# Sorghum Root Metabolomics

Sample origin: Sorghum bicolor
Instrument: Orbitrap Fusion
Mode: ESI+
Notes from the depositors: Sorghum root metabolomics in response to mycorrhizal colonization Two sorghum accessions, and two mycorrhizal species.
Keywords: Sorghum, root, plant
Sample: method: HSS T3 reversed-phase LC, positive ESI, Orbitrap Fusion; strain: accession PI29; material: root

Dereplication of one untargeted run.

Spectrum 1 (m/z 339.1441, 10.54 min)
- high, above 25% of base peak: 81.070 [C6H9+]; 93.070 [C7H9+]; 107.049 [C7H7O+]; 107.085 [C8H11+]; 109.065 [C7H9O+]; 121.065 [C8H9O+]; 135.044 [C8H7O2+]; 135.080 [C9H11O+]; 137.059 [C8H9O2+]; 143.085 [C11H11+]; 147.117 [C11H15+]; 157.101 [C12H13+]; 171.117 [C13H15+]; 175.112 [C12H15O+]; 189.127 [C13H17O+]; 199.112 [C14H15O+]; 217.122 [C14H17O2+]
- mid, 5-25%: 147.080 [C10H11O+]
Result: Ion C17H23O7+, likely [M+H]+ of C17H22O7; structure open. Confidence 0.85.

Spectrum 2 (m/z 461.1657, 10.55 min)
- high, above 25% of base peak: 121.065 [C8H9O+]; 147.117 [C11H15+]; 171.117 [C13H15+]; 175.112 [C12H15O+]; 189.127 [C13H17O+]; 199.111 [C14H15O+]; 217.122 [C14H17O2+]; 235.133 [C14H19O3+]; 299.091 [C17H15O5+]
- mid, 5-25%: 93.070 [C7H9+]; 107.085 [C8H11+]; 109.065 [C7H9O+]; 127.075 [C7H11O2+]; 135.080 [C9H11O+]; 157.101 [C12H13+]; 161.132 [C12H17+]; 173.096 [C12H13O+]; 207.138 [C13H19O2+]
Result: Tentative composition C20H29O12+. Another ion of the same compound would help confirm this. Confidence 0.71.

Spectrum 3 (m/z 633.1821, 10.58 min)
- high, above 25% of base peak: 107.049 [C7H7O+]; 153.018 [C7H5O4+]; 153.055 [C8H9O3+]
- mid, 5-25%: 135.044 [C8H7O2+]; 171.066; 193.049 [C10H9O4+]; 195.029 [C9H7O5+]; 261.039 [C13H9O6+]; 297.098; 301.072; 305.067
- low, below 5%: 121.065; 149.059; 240.254; 246.054; 539.894
Result: Ion C30H33O15+, likely [M+H]+ of C30H32O15; structure open. Confidence 0.90.

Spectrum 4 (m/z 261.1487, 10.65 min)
- high, above 25% of base peak: 159.080 [C11H11O+]; 168.093; 172.088 [C12H12O+•]; 173.096 [C12H13O+ (loss of C4H8O2)]; 183.117 [C14H15+ (loss of C2H6O3)]; 186.104 [C13H14O+•]; 201.127 [C14H17O+ (loss of C2H4O2)]
- mid, 5-25%: 143.085 [C11H11+]; 145.101 [C11H13+]; 153.069; 155.085 [C12H11+]; 158.109; 159.117 [C12H15+]; 160.088; 161.096 [C11H13O+]; 173.132 [C13H17+ (loss of C3H4O3)]; 187.111 [C13H15O+ (loss of C3H6O2)]; 233.117
Result: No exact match. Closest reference: 3-(2,2-dimethyl(2H-3,4,5,6-tetrahydropyran-4-yl))-3-(4-methylphenyl)propanoic acid, Cc1ccc(C(CC(=O)O)C2CCOC(C)(C)C2)cc1 ([M+H-H2O]+ 259.1693), shifted by +1.9793 (+O -CH2). (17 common, 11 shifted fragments) Ion formula C16H21O3+. The scaffold is a hypothesis.

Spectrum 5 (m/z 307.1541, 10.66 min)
- high, above 25% of base peak: 219.138 [C14H19O2+ (loss of C3H4O3)]; 247.133 [C15H19O3+ (loss of C2H4O2)]; 261.148 [C16H21O3+ (loss of CH2O2)]
- mid, 5-25%: 161.096 [C11H13O+]; 191.143 [C13H19O+]; 201.127 [C14H17O+]; 205.086 [C12H13O3+]
- low, below 5%: 163.075 [C10H11O2+]; 191.070; 229.122; 233.081 [C13H13O4+ (loss of C4H10O)]; 243.138
Result: Ion C17H23O5+, likely [M+H]+ of C17H22O5; structure open. Confidence 0.85.

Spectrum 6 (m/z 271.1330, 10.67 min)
- high, above 25% of base peak: 173.096 [C12H13O+ (loss of C5H6O2)]; 201.127 [C14H17O+ (loss of C3H2O2)]; 215.107 [C14H15O2+ (loss of C3H4O)]; 229.122 [C15H17O2+ (loss of C2H2O)]; 243.138 [C16H19O2+ (loss of CO)]
- mid, 5-25%: 159.080 [C11H11O+]; 172.088; 185.096 [C13H13O+ (loss of C4H6O2)]; 186.104; 187.112; 214.099; 215.143; 225.127 [C16H17O+ (loss of CH2O2)]; 233.118; 271.132 [C17H19O3+ precursor]
- low, below 5%: 173.132 [C13H17+ (loss of C4H2O3)]; 183.117 [C14H15+ (loss of C3H4O3)]; 211.113
Result: Composition C17H19O3+; not identified further. Confidence 0.99.

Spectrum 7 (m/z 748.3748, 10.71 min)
- high, above 25% of base peak: 127.038 [C6H7O3+]; 257.226 [C19H29+]
- mid, 5-25%: 85.028 [C4H5O2+]; 97.028 [C5H5O2+]; 105.018 [C3H5O4+]; 109.028 [C6H5O2+]; 145.049 [C6H9O4+]; 149.132 [C11H17+]; 159.028 [C6H7O5+]; 161.132 [C12H17+]; 175.148 [C13H19+]; 231.049 [C9H11O7+]; 275.237 [C19H31O+]; 285.222; 303.232 [C20H31O2+]; 321.243; 365.247
- low, below 5%: 383.258
Result: Ion C35H58NO16+, likely [M+NH4]+ of C35H54O16; structure open. Confidence 0.97.

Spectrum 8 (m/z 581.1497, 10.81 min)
- high, above 25% of base peak: 167.033 [C8H7O4+]; 315.086 [C17H15O6+]
- mid, 5-25%: 127.039 [C6H7O3+]
- low, below 5%: 137.096 [C9H13O+]; 139.104; 294.140; 319.230; 408.127; 513.851
Result: Composition C26H29O15+; not identified further. Confidence 0.96.

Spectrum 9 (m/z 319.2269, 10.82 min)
- high, above 25% of base peak: 255.210 [C19H27+ (loss of CH2O2 + H2O)]; 273.221 [C19H29O+ (loss of CH2O2)]
- mid, 5-25%: 95.085 [C7H11+]; 107.085 [C8H11+]; 121.101 [C9H13+]; 133.101 [C10H13+]; 135.116 [C10H15+]; 145.101 [C11H13+]; 147.116 [C11H15+]; 149.132 [C11H17+]; 159.116 [C12H15+]; 161.132 [C12H17+]; 173.132 [C13H17+]; 185.132 [C14H17+]; 191.142 [C13H19O+]; 199.148 [C15H19+]; 217.158 [C15H21O+]; 283.206
Result: Composition C20H31O3+; not identified further. Confidence 1.00.

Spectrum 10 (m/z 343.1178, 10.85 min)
- high, above 25% of base peak: 137.059 [C8H9O2+]; 201.054 [C12H9O3+]; 205.065 [C15H9O+]; 233.059 [C16H9O2+]; 237.091 [C16H13O2+]; 250.062 [C16H10O3+•]; 265.086 [C17H13O3+ (loss of C2H6O3)]; 278.057 [C17H10O4+•]; 292.073 [C18H12O4+•]; 293.081; 307.096 [C19H15O4+ (loss of 2 H2O)]
- mid, 5-25%: 181.049 [C9H9O4+]; 222.068; 264.077 [C17H12O3+•]; 282.088 [C17H14O4+•]; 295.059 [C17H11O5+ (loss of C2H8O)]; 310.083 [C18H14O5+•]; 311.093
Result: Ion C19H19O6+, likely [M+H]+ of C19H18O6; structure open. Confidence 0.97.
Chance of each structure for C19H18O6 [M+H]+: Decarboxylated 8,5'-diferulic acid, COc1cc(C=Cc2cc(C=CC(=O)O)cc(OC)c2O)ccc1O: 0.14; COc1cc(C=Cc2cc(O)c(OC)cc2C=CC(=O)O)ccc1O: 0.08; something else: 0.78

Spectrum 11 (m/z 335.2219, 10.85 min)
- high, above 25% of base peak: 253.195 [C19H25+ (loss of CH6O4)]; 271.205 [C19H27O+ (loss of CH2O2 + H2O)]; 289.216 [C19H29O2+ (loss of CH2O2)]
- mid, 5-25%: 93.069 [C7H9+]; 107.085 [C8H11+]; 109.101 [C8H13+]; 119.085 [C9H11+]; 121.101 [C9H13+]; 135.116 [C10H15+]; 147.116 [C11H15+]; 161.132 [C12H17+]; 165.127 [C11H17O+]; 175.111 [C12H15O+]; 179.106 [C11H15O2+]; 189.127 [C13H17O+]; 229.196; 243.174 [C17H23O+ (loss of C3H8O3)]; 243.210 [C18H27+ (loss of C2H4O4)]
Result: Composition C20H31O4+; not identified further. Confidence 1.00.

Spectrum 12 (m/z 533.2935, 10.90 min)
- high, above 25% of base peak: 95.085 [C7H11+]; 109.101 [C8H13+]; 121.101 [C9H13+]; 145.101 [C11H13+]; 147.116 [C11H15+]; 149.132 [C11H17+]; 159.116 [C12H15+]; 173.132 [C13H17+]; 175.148 [C13H19+]; 187.148 [C14H19+]; 189.163 [C14H21+]; 199.148 [C15H19+]; 201.163 [C15H21+]; 203.179 [C15H23+]; 215.179 [C16H23+]; 407.331; 487.287 [C29H43O4S+ (loss of CH2O2)]; 533.293 [C30H45O6S+ precursor]
Result: Formula only (level 4): ion C30H45O6S+; adduct uncertain.

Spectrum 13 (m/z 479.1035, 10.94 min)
- high, above 25% of base peak: 85.028 [C4H5O2+]; 109.028 [C6H5O2+]; 127.038 [C6H7O3+]
- mid, 5-25%: 81.033 [C5H5O+]; 87.007 [C3H3O3+]; 97.028 [C5H5O2+]; 99.044 [C5H7O2+]; 105.018 [C3H5O4+]; 111.044 [C6H7O2+]; 123.044 [C7H7O2+]; 169.049 [C8H9O4+]; 171.028 [C7H7O5+]; 187.061; 189.039 [C7H9O6+]; 213.039 [C9H9O6+]; 231.136; 243.209; 274.189
Result: Tentative composition C18H23O15+. Confidence 0.77.

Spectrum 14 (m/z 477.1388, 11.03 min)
- high, above 25% of base peak: 229.086 [C14H13O3+]
- mid, 5-25%: 151.038 [C8H7O3+]; 187.075 [C12H11O2+]; 211.075 [C14H11O2+]
- low, below 5%: 97.028; 105.033; 219.210; 224.790; 317.680; 418.972
Result: Ion C23H25O11+, likely [M+H]+ of C23H24O11; structure open. Confidence 0.80.

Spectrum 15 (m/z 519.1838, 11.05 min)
- high, above 25% of base peak: 271.043; 271.130 [C15H20NaO3+]
- mid, 5-25%: 227.052 [C8H12NaO6+]
- low, below 5%: 167.032
Result: Ion C24H32NaO11+, likely [M+Na]+ of C24H32O11; structure open. Confidence 0.99.

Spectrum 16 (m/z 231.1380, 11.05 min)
- high, above 25% of base peak: 91.054 [C7H7+]; 115.054 [C9H7+]; 117.069 [C9H9+]; 129.069 [C10H9+]; 133.064 [C9H9O+ (loss of C6H10O)]; 143.085 [C11H11+ (loss of C4H8O2)]
- mid, 5-25%: 105.069 [C8H9+]; 128.062 [C10H8+•]; 131.085 [C10H11+]; 141.069 [C11H9+ (loss of C4H10O2)]; 155.085 [C12H11+ (loss of C3H8O2)]; 167.085 [C13H11+ (loss of C2H8O2)]; 169.101 [C13H13+ (loss of C2H6O2)]; 180.093; 185.131 [C14H17+ (loss of CH2O2)]
- low, below 5%: 95.085 [C7H11+]; 143.048 [C10H7O+ (loss of C5H12O)]; 165.069 [C13H9+ (loss of C2H10O2)]
Result: Composition C15H19O2+; not identified further. Confidence 1.00.

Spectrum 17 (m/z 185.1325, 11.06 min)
- high, above 25% of base peak: 91.054 [C7H7+ (loss of C7H10)]; 129.069 [C10H9+ (loss of C4H8)]; 143.085 [C11H11+ (loss of C3H6)]
- mid, 5-25%: 105.069 [C8H9+ (loss of C6H8)]; 115.054 [C9H7+ (loss of C5H10)]; 117.069 [C9H9+ (loss of C5H8)]; 128.062 [C10H8+•]
- low, below 5%: 81.070; 116.972
Result: Composition C14H17+; not identified further. Confidence 1.00.

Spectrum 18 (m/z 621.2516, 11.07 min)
- high, above 25% of base peak: 271.042 [C9H12NaO8+]; 373.199 [C22H29O5+]
- mid, 5-25%: 167.031 [C6H8NaO4+]; 227.052 [C8H12NaO6+]; 289.053 [C9H14NaO9+]; 355.190; 559.282; 576.864; 577.261 [C28H42NaO11+ (loss of CO2)]
- low, below 5%: 82.875; 226.019; 294.086; 322.361; 379.713; 607.045
Result: Ion C29H42NaO13+, likely [M+Na]+ of C29H42O13; structure open. Class: Prenol lipids. Confidence 0.96.

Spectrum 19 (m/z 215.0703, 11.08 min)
- high, above 25% of base peak: 137.023 [C7H5O3+ (loss of C6H6)]
- mid, 5-25%: 95.049 [C6H7O+]; 105.033 [C7H5O+]
- low, below 5%: 127.038
Result: Composition C13H11O3+; not identified further. Confidence 1.00.

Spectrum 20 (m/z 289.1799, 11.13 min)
- high, above 25% of base peak: 105.070 [C8H9+]; 107.049 [C7H7O+]; 131.085 [C10H11+]; 156.952; 243.173 [C17H23O+ (loss of CH2O2)]; 243.212; 250.062
Result: Composition C18H25O3+; not identified further. Confidence 0.97.
Chance of each structure for C18H24O3 [M+H]+: Psoracorylifol C, C=CC1(C)CCC2(C(C)C)OC(c3ccc(O)cc3)C1O2: 0.27; CC1=CC(C)C2(CO)COC(c3ccccc3O)C1C2C: 0.15; CC1=CC(C)C2(CO)COC(c3ccc(O)cc3)C1C2C: 0.10; something else: 0.48
